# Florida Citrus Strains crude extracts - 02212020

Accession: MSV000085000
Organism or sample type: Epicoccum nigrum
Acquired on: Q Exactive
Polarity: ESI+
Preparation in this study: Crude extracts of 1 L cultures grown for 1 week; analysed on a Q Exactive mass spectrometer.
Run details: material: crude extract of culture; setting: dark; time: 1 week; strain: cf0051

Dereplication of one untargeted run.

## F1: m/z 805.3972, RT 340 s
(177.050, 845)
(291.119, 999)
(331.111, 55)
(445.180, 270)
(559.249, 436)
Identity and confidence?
Unassigned.

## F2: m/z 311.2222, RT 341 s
(81.071, 152) [C6H9+]
(93.071, 177) [C7H9+]
(95.086, 308) [C7H11+]
(99.081, 345) [C6H11O+]
(109.102, 325) [C8H13+]
(125.097, 172) [C8H13O+]
(133.102, 154) [C10H13+]
(139.112, 434) [C9H15O+]
(151.112, 380) [C10H15O+]
(155.107, 222) [C9H15O2+]
(173.118, 145) [C9H17O3+]
(177.128, 192) [C12H17O+]
(275.201, 341) [C18H27O2+ (loss of 2 H2O)]
(293.212, 999) [C18H29O3+ (loss of H2O)]
Annotation?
Composition C18H31O4+; not identified further. Confidence 1.00.

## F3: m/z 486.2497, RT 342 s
(83.050, 87) [C5H7O+]
(134.061, 230) [C8H8NO+]
(136.076, 115) [C8H10NO+]
(145.102, 89) [C11H13+]
(147.117, 97) [C11H15+]
(162.055, 190) [C9H8NO2+]
(187.149, 145) [C14H19+]
(204.066, 246) [C11H10NO3+]
(216.066, 302) [C12H10NO3+]
(230.046, 133) [C12H8NO4+]
(248.056, 999) [C12H10NO5+]
(252.027, 123) [C11H8O7+•]
(258.077, 133) [C14H12NO4+]
(334.145, 278)
Annotation?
Likely formula C27H35NO7 ([M+H]+, ion C27H36NO7+). Confidence 0.95.

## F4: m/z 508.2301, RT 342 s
(243.172, 27)
(261.183, 999) [C15H26NaO2+]
(277.178, 83) [C15H26NaO3+]
(288.049, 72) [C12H11NNaO6+]
(337.142, 85) [C19H22NaO4+]
(355.153, 84) [C19H24NaO5+]
(358.200, 145) [C19H29NNaO4+]
(368.185, 51) [C20H27NNaO4+]
(386.195, 877) [C20H29NNaO5+]
(446.232, 75) [C26H33NNaO4+ (loss of CH2O3)]
(462.227, 125) [C26H33NNaO5+ (loss of CH2O2)]
(472.213, 32)
(490.222, 245) [C27H33NNaO6+ (loss of H2O)]
(508.232, 575) [C27H35NNaO7+ (precursor)]
Which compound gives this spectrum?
Likely formula C27H35NO7 ([M+Na]+, ion C27H35NNaO7+). Confidence 0.94.

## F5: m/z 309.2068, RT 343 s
(81.071, 133) [C6H9+]
(93.071, 163) [C7H9+]
(107.086, 130) [C8H11+]
(121.102, 186) [C9H13+]
(131.086, 171) [C10H11+]
(133.102, 126) [C10H13+]
(136.113, 144)
(145.102, 189) [C11H13+]
(161.097, 160) [C11H13O+]
(171.117, 185)
(255.175, 262) [C18H23O+ (loss of 3 H2O)]
(273.186, 999) [C18H25O2+ (loss of 2 H2O)]
(291.196, 259) [C18H27O3+ (loss of H2O)]
(309.203, 235)
Annotation?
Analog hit: FA 18:2;O3 | [M+H-H2O]+ | delta -2.0157 | -H2. Ion formula C18H29O4+. The link is tentative.

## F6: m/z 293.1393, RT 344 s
(79.055, 36)
(81.071, 35)
(91.055, 79) [C7H7+]
(93.071, 46) [C7H9+]
(95.050, 44) [C6H7O+]
(95.086, 38)
(105.071, 54) [C8H9+]
(107.086, 253) [C8H11+]
(117.071, 44) [C9H9+]
(119.086, 40)
(135.081, 999) [C9H11O+]
(247.144, 46)
(275.201, 87)
(293.139, 86) [C16H21O5+ (precursor)]
Best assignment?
Composition C16H21O5+; not identified further. Confidence 0.93.

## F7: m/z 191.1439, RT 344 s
(81.071, 415) [C6H9+]
(93.071, 999) [C7H9+ (loss of C6H10O)]
(95.086, 160) [C7H11+ (loss of C6H8O)]
(99.081, 136) [C6H11O+ (loss of C7H8)]
(105.071, 179) [C8H9+ (loss of C5H10O)]
(107.086, 446) [C8H11+ (loss of C5H8O)]
(121.102, 335) [C9H13+ (loss of C4H6O)]
(131.086, 141) [C10H11+ (loss of C3H8O)]
(133.102, 191) [C10H13+ (loss of C3H6O)]
(147.117, 164) [C11H15+ (loss of C2H4O)]
(149.133, 126) [C11H17+ (loss of C2H2O)]
(163.149, 171) [C12H19+ (loss of CO)]
(173.133, 230) [C13H17+ (loss of H2O)]
(191.144, 811) [C13H19O+ (precursor)]
Which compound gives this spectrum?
Composition C13H19O+; not identified further. Confidence 1.00.

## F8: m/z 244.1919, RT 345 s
(81.071, 244) [C6H9+]
(93.071, 314) [C7H9+]
(95.086, 186) [C7H11+]
(99.081, 167) [C6H11O+]
(107.086, 152) [C8H11+]
(111.081, 108) [C7H11O+]
(133.102, 111) [C10H13+]
(135.117, 144) [C10H15+]
(149.133, 144) [C11H17+ (loss of C2H9NO3)]
(151.112, 156) [C10H15O+ (loss of C3H11NO2)]
(163.149, 243) [C12H19+ (loss of CH7NO3)]
(173.133, 203) [C13H17+ (loss of H9NO3)]
(191.144, 737) [C13H19O+ (loss of 2 H2O + NH3)]
(209.154, 999) [C13H21O2+ (loss of H2O + NH3)]
Which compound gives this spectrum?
Likely formula C13H22O3 ([M+NH4]+, ion C13H26NO3+). Confidence 0.97.

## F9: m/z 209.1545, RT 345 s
(81.071, 994) [C6H9+]
(93.071, 999) [C7H9+]
(95.086, 742) [C7H11+]
(107.086, 550) [C8H11+]
(111.081, 253) [C7H11O+ (loss of C6H10O)]
(121.102, 257) [C9H13+ (loss of C4H8O2)]
(133.102, 334) [C10H13+ (loss of C3H8O2)]
(135.117, 502) [C10H15+ (loss of C3H6O2)]
(149.133, 335) [C11H17+ (loss of C2H4O2)]
(151.112, 551) [C10H15O+ (loss of C3H6O)]
(163.149, 472) [C12H19+ (loss of CH2O2)]
(173.133, 370) [C13H17+ (loss of 2 H2O)]
(191.144, 782) [C13H19O+ (loss of H2O)]
(209.154, 509) [C13H21O2+ (precursor)]
Identity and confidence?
Composition C13H21O2+; not identified further. Confidence 1.00. Co-elutes with F8, which gives this ion as a fragment: possibly formed in the source.

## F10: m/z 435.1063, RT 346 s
(132.045, 552) [C8H6NO+]
(144.045, 737) [C9H6NO+]
(150.056, 175) [C8H8NO2+]
(176.035, 233) [C9H6NO3+]
(178.051, 237) [C9H8NO3+]
(237.067, 165) [C14H9N2O2+]
(238.074, 185) [C12H16NS2+]
(265.098, 199) [C16H13N2O2+]
(275.082, 392) [C17H11N2O2+]
(293.093, 772) [C17H13N2O3+]
(303.078, 709) [C18H11N2O3+]
(311.104, 400) [C17H15N2O4+]
(321.088, 999) [C18H13N2O4+]
(339.099, 351) [C18H15N2O5+ (loss of C2H8S2)]
What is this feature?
Likely formula C20H22N2O5S2 ([M+H]+, ion C20H23N2O5S2+). Confidence 0.97.

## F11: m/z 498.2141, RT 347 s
(107.050, 348) [C7H7O+]
(165.128, 49) [C11H17O+]
(189.128, 60) [C13H17O+]
(197.082, 999) [C10H13O4+]
(203.144, 89) [C14H19O+]
(206.082, 54) [C11H12NO3+]
(213.129, 53) [C15H17O+]
(225.185, 46) [C14H25O2+]
(231.139, 196) [C15H19O2+]
(249.149, 47) [C15H21O3+]
(250.072, 104) [C12H12NO5+]
(462.192, 92) [C27H28NO6+ (loss of 2 H2O)]
(480.201, 83)
(498.212, 66) [C27H32NO8+ (precursor)]
Annotation?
Tentative composition C27H32NO8+. Confidence 0.63.

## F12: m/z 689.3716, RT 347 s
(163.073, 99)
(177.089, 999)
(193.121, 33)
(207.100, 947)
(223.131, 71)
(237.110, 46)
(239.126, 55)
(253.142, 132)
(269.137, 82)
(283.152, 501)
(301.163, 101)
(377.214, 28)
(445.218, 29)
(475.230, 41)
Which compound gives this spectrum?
Unassigned.

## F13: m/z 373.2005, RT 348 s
(81.071, 36)
(95.086, 26)
(177.056, 29)
(205.084, 142) [C10H14NaO3+]
(217.082, 24)
(265.112, 36)
(281.108, 67)
(283.124, 25)
(299.118, 77)
(309.102, 174)
(327.113, 81)
(355.189, 999) [C20H28NaO4+ (loss of H2O)]
(373.200, 953) [C20H30NaO5+ (precursor)]
What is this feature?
Likely formula C20H30O5 ([M+Na]+, ion C20H30NaO5+). Confidence 0.99.

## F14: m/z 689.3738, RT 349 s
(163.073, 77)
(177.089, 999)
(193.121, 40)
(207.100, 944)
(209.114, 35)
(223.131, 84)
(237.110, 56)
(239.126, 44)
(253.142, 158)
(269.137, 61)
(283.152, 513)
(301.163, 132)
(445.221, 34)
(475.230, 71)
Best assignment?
Unassigned.

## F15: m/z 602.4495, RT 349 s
(99.082, 51) [C6H11O+]
(101.061, 151) [C5H9O2+]
(101.097, 57) [C6H13O+]
(103.076, 498) [C5H11O2+]
(115.076, 181) [C6H11O2+]
(117.092, 999) [C6H13O2+]
(161.118, 245) [C8H17O3+]
(175.134, 363) [C9H19O3+]
(177.090, 37)
(219.160, 137) [C11H23O4+]
(233.176, 85) [C12H25O4+]
(277.203, 51) [C14H29O5+]
(335.243, 37)
(585.421, 46)
What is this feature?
Likely formula C29H60O11 ([M+NH4]+, ion C29H64NO11+). Confidence 0.98.

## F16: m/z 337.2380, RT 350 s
(95.050, 214) [C6H7O+]
(107.086, 117) [C8H11+]
(109.102, 382) [C8H13+]
(121.102, 118) [C9H13+]
(127.112, 999) [C8H15O+]
(133.102, 143) [C10H13+]
(145.102, 134) [C11H13+]
(147.117, 378) [C11H15+]
(151.112, 119) [C10H15O+]
(155.107, 675) [C9H15O2+]
(173.133, 150) [C13H17+]
(187.149, 121) [C14H19+]
(215.144, 133)
(301.217, 218) [C20H29O2+ (loss of 2 H2O)]
Annotation?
Composition C20H33O4+; not identified further. Confidence 1.00.

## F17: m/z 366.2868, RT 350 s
(81.071, 137) [C6H9+]
(97.066, 77) [C6H9O+]
(99.081, 403) [C6H11O+]
(101.097, 120) [C6H13O+]
(115.076, 336) [C6H11O2+]
(117.092, 203) [C6H13O2+]
(157.123, 999) [C9H17O2+]
(175.134, 100) [C9H19O3+]
(193.145, 26)
(215.165, 70)
(221.129, 43)
(233.175, 28)
(269.094, 24)
(349.260, 272) [C18H37O6+ (loss of NH3)]
Best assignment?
Likely formula C18H36O6 ([M+NH4]+, ion C18H40NO6+). Confidence 0.96.
Structure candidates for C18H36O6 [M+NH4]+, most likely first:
C=CCOCC(C)OCC(C)OCC(C)OCC(C)OCC(C)O 0.17
CC1COC(C)COC(C)COC(C)COC(C)COC(C)CO1 0.11
1,5,9,13,17,21-hexaoxacyclotetracosane, C1COCCCOCCCOCCCOCCCOCCCOC1 0.07
C=CCOC(C)COC(C)COC(C)COC(C)COC(C)CO 0.04
something else 0.61

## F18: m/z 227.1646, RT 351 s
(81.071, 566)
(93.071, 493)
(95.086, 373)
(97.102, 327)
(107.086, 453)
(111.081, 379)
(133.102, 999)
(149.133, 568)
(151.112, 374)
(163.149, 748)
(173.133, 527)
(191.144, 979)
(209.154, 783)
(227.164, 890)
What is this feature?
No confident match or formula.

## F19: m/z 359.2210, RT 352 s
(81.070, 30)
(95.085, 22)
(120.082, 47)
(166.087, 233)
(177.089, 519) [C9H14NaO2+]
(191.105, 53) [C10H16NaO2+]
(205.084, 209) [C10H14NaO3+]
(207.100, 198) [C10H16NaO3+]
(283.151, 25)
(313.157, 67)
(315.231, 27)
(341.210, 999) [C20H30NaO3+ (loss of H2O)]
(359.221, 821) [C20H32NaO4+ (precursor)]
Annotation?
Likely formula C20H32O4 ([M+Na]+, ion C20H32NaO4+). Confidence 0.95.

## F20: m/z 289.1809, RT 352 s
(79.055, 103) [C6H7+]
(81.071, 37) [C6H9+]
(83.087, 41) [C6H11+]
(91.055, 41) [C7H7+]
(97.102, 101) [C7H13+]
(107.086, 36) [C8H11+]
(109.102, 58) [C8H13+]
(117.071, 50) [C9H9+]
(125.097, 96) [C8H13O+]
(145.065, 66) [C10H9O+]
(153.092, 61) [C9H13O2+]
(163.076, 90) [C10H11O2+]
(271.170, 94) [C18H23O2+ (loss of H2O)]
(289.181, 999) [C18H25O3+ (precursor)]
What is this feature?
Composition C18H25O3+; not identified further. Confidence 1.00.

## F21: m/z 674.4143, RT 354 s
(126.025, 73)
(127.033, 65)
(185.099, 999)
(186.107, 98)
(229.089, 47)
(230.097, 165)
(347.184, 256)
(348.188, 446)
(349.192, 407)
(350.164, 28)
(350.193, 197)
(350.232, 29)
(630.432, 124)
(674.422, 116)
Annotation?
Not annotated.

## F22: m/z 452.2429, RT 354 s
(93.071, 129) [C7H9+]
(105.071, 123) [C8H9+]
(107.050, 999) [C7H7O+]
(126.019, 126) [C5H4NO3+]
(147.117, 302) [C11H15+]
(177.089, 97)
(187.149, 202) [C14H19+]
(206.082, 191) [C11H12NO3+]
(230.118, 106) [C14H16NO2+]
(250.072, 145) [C12H12NO5+]
(336.161, 135) [C21H22NO3+]
(416.224, 110) [C27H30NO3+ (loss of 2 H2O)]
(434.235, 178) [C27H32NO4+ (loss of H2O)]
(452.246, 169) [C27H34NO5+ (precursor)]
What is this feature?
Composition C27H34NO5+; not identified further. Confidence 1.00.

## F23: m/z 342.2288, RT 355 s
(83.086, 61) [C6H11+]
(97.102, 223) [C7H13+]
(107.086, 67) [C8H11+]
(109.102, 70) [C8H13+]
(125.097, 295) [C8H13O+]
(135.081, 70) [C9H11O+]
(147.081, 62) [C10H11O+]
(153.092, 127) [C9H13O2+]
(163.076, 122) [C10H11O2+]
(171.102, 76) [C9H15O3+]
(189.113, 243) [C9H17O4+]
(271.170, 156) [C18H23O2+ (loss of H9NO3)]
(289.181, 999) [C18H25O3+ (loss of 2 H2O + NH3)]
(307.191, 56) [C18H27O4+ (loss of H2O + NH3)]
What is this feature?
Composition C18H32NO5+; not identified further. Confidence 1.00.

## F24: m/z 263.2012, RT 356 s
(81.071, 165) [C6H9+]
(83.050, 166) [C5H7O+]
(93.071, 190) [C7H9+]
(95.086, 197) [C7H11+]
(105.071, 239) [C8H9+]
(107.086, 543) [C8H11+]
(109.066, 727) [C7H9O+]
(119.086, 305) [C9H11+]
(121.102, 152) [C9H13+]
(145.102, 176) [C11H13+]
(147.117, 999) [C11H15+]
(161.133, 149) [C12H17+]
(165.128, 137) [C11H17O+ (loss of C6H10O)]
(187.149, 140) [C14H19+ (loss of C3H8O2)]
Which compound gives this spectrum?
Composition C17H27O2+; not identified further. Confidence 1.00.

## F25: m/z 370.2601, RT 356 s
(81.071, 105) [C6H9+]
(95.086, 118) [C7H11+]
(97.102, 144) [C7H13+]
(107.086, 119) [C8H11+]
(119.086, 109) [C9H11+]
(121.102, 105) [C9H13+]
(125.097, 178) [C8H13O+]
(163.076, 110) [C10H11O2+]
(189.113, 176) [C9H17O4+]
(271.170, 163) [C18H23O2+ (loss of C2H13NO3)]
(281.191, 108) [C20H25O+ (loss of H11NO4)]
(289.181, 999) [C18H25O3+ (loss of C2H11NO2)]
(299.202, 232) [C20H27O2+ (loss of H9NO3)]
(317.212, 187) [C20H29O3+ (loss of 2 H2O + NH3)]
What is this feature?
Likely formula C20H32O5 ([M+NH4]+, ion C20H36NO5+). Confidence 0.98.
Structure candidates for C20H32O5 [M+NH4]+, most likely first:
PGK1, CCCCCC(O)C=CC1C(=O)CC(=O)C1CCCCCCC(=O)O 0.14
something else 0.86

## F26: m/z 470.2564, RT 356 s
(87.045, 210) [C4H7O2+]
(105.071, 140) [C8H9+]
(107.050, 999) [C7H7O+]
(117.092, 157) [C6H13O2+]
(147.117, 251) [C11H15+]
(173.133, 160) [C13H17+]
(187.149, 350) [C14H19+]
(206.082, 139) [C11H12NO3+]
(216.067, 152) [C12H10NO3+]
(250.072, 163) [C12H12NO5+]
(416.223, 223) [C27H30NO3+ (loss of 3 H2O)]
(434.235, 138) [C27H32NO4+ (loss of 2 H2O)]
(452.245, 539) [C27H34NO5+ (loss of H2O)]
(470.255, 133) [C27H36NO6+ (precursor)]
Identity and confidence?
Composition C27H36NO6+; not identified further. Confidence 0.98.

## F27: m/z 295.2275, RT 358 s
(81.071, 539) [C6H9+]
(83.086, 376) [C6H11+]
(93.071, 306) [C7H9+]
(95.086, 363) [C7H11+]
(107.086, 257) [C8H11+]
(109.102, 422) [C8H13+]
(111.081, 186) [C7H11O+]
(121.102, 257) [C9H13+]
(133.102, 187) [C10H13+]
(135.118, 209) [C10H15+]
(147.117, 186) [C11H15+]
(175.097, 189)
(277.217, 999) [C18H29O2+ (loss of H2O)]
(295.228, 283) [C18H31O3+ (precursor)]
What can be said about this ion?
Composition C18H31O3+; not identified further. Confidence 1.00.

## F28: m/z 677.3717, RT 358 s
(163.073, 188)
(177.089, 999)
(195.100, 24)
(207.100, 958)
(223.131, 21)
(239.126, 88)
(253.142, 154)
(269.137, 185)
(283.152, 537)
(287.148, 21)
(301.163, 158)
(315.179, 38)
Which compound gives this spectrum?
Not annotated.

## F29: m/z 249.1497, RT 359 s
(81.071, 187) [C6H9+]
(93.071, 142) [C7H9+]
(95.086, 177) [C7H11+]
(107.086, 153) [C8H11+]
(109.102, 108) [C8H13+]
(119.086, 83) [C9H11+]
(121.102, 170) [C9H13+]
(135.117, 92) [C10H15+]
(149.060, 112) [C9H9O2+]
(175.076, 165) [C11H11O2+ (loss of C4H10O)]
(185.133, 107) [C14H17+ (loss of CH2O2 + H2O)]
(203.144, 215) [C14H19O+ (loss of CH2O2)]
(231.139, 999) [C15H19O2+ (loss of H2O)]
(249.149, 84) [C15H21O3+ (precursor)]
What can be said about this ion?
Likely formula C15H20O3 ([M+H]+, ion C15H21O3+). Confidence 0.98.

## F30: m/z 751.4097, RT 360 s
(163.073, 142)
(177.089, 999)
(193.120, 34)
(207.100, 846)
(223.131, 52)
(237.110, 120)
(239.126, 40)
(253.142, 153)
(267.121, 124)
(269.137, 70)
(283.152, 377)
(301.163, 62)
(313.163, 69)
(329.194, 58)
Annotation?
No annotation.

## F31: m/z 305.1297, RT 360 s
(129.019, 334)
(130.066, 999) [C9H8N+]
(142.066, 44) [C10H8N+]
(157.014, 29)
(160.076, 266) [C10H10NO+]
(185.082, 133)
(188.071, 658) [C11H10NO2+]
(199.149, 23)
(233.152, 26)
(259.172, 24)
Which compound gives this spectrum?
Likely formula C19H16N2O2 ([M+H]+, ion C19H17N2O2+). Confidence 0.95.
Structure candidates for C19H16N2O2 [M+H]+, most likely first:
O=C(Cc1c[nH]c2ccccc12)OCc1c[nH]c2ccccc12 (in silico) 0.17
2-(Indol-3-ylmethyl)indol-3-ylacetic acid, O=C(O)Cc1c(Cc2c[nH]c3ccccc23)[nH]c2ccccc12 0.11
something else 0.72

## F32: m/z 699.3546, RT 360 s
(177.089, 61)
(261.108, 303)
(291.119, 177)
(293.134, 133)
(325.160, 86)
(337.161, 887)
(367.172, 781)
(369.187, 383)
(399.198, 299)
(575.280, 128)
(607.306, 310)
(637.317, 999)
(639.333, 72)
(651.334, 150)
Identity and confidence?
No confident match or formula.

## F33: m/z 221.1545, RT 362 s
(81.071, 295) [C6H9+]
(93.071, 309) [C7H9+]
(95.086, 349) [C7H11+]
(105.071, 454) [C8H9+]
(107.086, 477) [C8H11+]
(109.102, 456) [C8H13+]
(119.086, 632) [C9H11+]
(121.102, 541) [C9H13+]
(133.102, 432) [C10H13+ (loss of C4H8O2)]
(147.117, 365) [C11H15+ (loss of C3H6O2)]
(161.133, 764) [C12H17+ (loss of C2H4O2)]
(175.149, 999) [C13H19+ (loss of CH2O2)]
(203.144, 325) [C14H19O+ (loss of H2O)]
(221.154, 617) [C14H21O2+ (precursor)]
Which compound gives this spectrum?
Composition C14H21O2+; not identified further. Confidence 1.00.
